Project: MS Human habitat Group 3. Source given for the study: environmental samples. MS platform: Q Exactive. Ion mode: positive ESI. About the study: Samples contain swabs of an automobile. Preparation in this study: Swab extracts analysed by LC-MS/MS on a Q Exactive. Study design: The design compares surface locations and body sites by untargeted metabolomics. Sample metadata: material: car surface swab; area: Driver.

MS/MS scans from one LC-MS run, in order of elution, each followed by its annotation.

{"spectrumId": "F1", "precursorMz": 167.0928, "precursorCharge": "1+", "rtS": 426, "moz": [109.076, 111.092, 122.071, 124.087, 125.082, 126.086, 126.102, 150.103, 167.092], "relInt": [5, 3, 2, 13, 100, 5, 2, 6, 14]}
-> The ion is C7H11N4O+. Class: Organonitrogen compounds.
Fragment ions: 109.076 C6H9N2+ | 124.087 C6H10N3+ | 125.082 C5H9N4+ | 167.092 precursor

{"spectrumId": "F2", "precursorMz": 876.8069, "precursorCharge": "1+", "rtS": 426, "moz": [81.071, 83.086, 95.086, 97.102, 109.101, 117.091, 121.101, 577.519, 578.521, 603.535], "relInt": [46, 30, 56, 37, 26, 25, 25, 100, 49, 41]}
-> Best ion formula, uncertain: C55H106NO6+.
Fragment ions: 81.071 C6H9+ | 83.086 C6H11+ | 95.086 C7H11+ | 97.102 C7H13+ | 109.101 C8H13+ | 117.091 C6H13O2+ | 121.101 C9H13+ | 577.519 C37H69O4+ | 603.535 C39H71O4+

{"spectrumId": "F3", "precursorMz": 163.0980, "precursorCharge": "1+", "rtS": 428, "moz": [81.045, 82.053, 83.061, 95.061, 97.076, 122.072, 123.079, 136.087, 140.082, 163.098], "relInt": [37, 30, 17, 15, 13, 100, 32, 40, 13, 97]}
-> The ion is C8H11N4+.
Fragment ions: 81.045 C4H5N2+ | 83.061 C4H7N2+ | 95.061 C5H7N2+ | 97.076 C5H9N2+ | 122.072 C6H8N3+ | 123.079 C6H9N3+• | 136.087 C7H10N3+ | 163.098 precursor
